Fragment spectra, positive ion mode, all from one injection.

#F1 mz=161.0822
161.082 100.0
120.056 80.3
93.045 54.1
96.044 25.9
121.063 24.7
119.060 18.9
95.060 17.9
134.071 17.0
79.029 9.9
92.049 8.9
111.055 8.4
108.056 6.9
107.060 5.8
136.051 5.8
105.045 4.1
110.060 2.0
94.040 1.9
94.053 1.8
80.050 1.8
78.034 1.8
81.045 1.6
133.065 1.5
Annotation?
The ion is C8H9N4+. Estimated probability 1.00. Eluted at 0.0 min.
Annotated peaks: m/z 79.029 C4H3N2+; m/z 92.049 C6H6N+; m/z 93.045 C5H5N2+; m/z 95.060 C5H7N2+; m/z 105.045 C6H5N2+; m/z 107.060 C6H7N2+; m/z 108.056 C5H6N3+; m/z 119.060 C7H7N2+; m/z 120.056 C6H6N3+; m/z 121.063 C6H7N3+•; m/z 134.071 C7H8N3+; m/z 161.082 C8H9N4+ precursor

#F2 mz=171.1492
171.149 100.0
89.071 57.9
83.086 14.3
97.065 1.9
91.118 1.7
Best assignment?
Ion C9H19N2O+, likely [M+H]+ of C9H18N2O; structure open. Estimated probability 0.95. Eluted at 0.1 min.
Annotated peaks: m/z 83.086 C6H11+; m/z 89.071 C3H9N2O+; m/z 171.149 C9H19N2O+ precursor
Chance of each structure for C9H18N2O [M+H]+: 0.29 1-Cyclohexyl-3-ethylurea, CCNC(=O)NC1CCCCC1; 0.04 3-Cyclohexyl-1,1-dimethylurea, CN(C)C(=O)NC1CCCCC1; 0.67 none of these

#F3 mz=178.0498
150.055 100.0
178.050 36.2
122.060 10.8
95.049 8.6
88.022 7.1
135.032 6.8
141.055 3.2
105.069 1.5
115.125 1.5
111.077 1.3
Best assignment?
The ion is C9H8NO3+. Estimated probability 1.00. Eluted at 0.1 min.
Annotated peaks: m/z 95.049 C6H7O+; m/z 122.060 C7H8NO+; m/z 150.055 C8H8NO2+; m/z 178.050 C9H8NO3+ precursor

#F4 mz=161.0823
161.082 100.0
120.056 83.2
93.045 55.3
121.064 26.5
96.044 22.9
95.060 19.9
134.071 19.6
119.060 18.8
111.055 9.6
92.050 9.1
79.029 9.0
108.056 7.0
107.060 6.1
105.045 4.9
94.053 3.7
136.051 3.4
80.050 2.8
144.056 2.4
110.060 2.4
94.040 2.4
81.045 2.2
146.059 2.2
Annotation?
The ion is C8H9N4+. Estimated probability 1.00. Eluted at 0.5 min.
Annotated peaks: m/z 79.029 C4H3N2+; m/z 92.050 C6H6N+; m/z 93.045 C5H5N2+; m/z 95.060 C5H7N2+; m/z 105.045 C6H5N2+; m/z 107.060 C6H7N2+; m/z 108.056 C5H6N3+; m/z 119.060 C7H7N2+; m/z 120.056 C6H6N3+; m/z 121.064 C6H7N3+•; m/z 134.071 C7H8N3+; m/z 161.082 C8H9N4+ precursor

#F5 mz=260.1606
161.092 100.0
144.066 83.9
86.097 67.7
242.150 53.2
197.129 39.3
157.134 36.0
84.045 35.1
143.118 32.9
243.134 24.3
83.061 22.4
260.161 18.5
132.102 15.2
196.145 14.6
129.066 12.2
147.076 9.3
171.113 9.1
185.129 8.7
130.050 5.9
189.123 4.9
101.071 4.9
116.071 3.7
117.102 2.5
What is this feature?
The ion is C11H22N3O4+. Estimated probability 1.00. Eluted at 0.5 min.
Annotated peaks: m/z 83.061 C4H7N2+; m/z 84.045 C4H6NO+; m/z 86.097 C5H12N+; m/z 101.071 C4H9N2O+; m/z 129.066 C5H9N2O2+; m/z 130.050 C5H8NO3+; m/z 132.102 C6H14NO2+; m/z 143.118 C7H15N2O+; m/z 144.066 C6H10NO3+; m/z 147.076 C5H11N2O3+; m/z 157.134 C8H17N2O+; m/z 161.092 C6H13N2O3+; m/z 171.113 C8H15N2O2+; m/z 185.129 C9H17N2O2+; m/z 189.123 C8H17N2O3+; m/z 196.145 C10H18N3O+; m/z 197.129 C10H17N2O2+; m/z 242.150 C11H20N3O3+; m/z 243.134 C11H19N2O4+; m/z 260.161 C11H22N3O4+ precursor

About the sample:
Organism: Zea mays, Bacillus subtilis
Instrument: Q-Exactive
Preparation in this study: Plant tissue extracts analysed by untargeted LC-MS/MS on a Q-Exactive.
Time: time point T2
Material: seed
Project: Corn Time Laps II
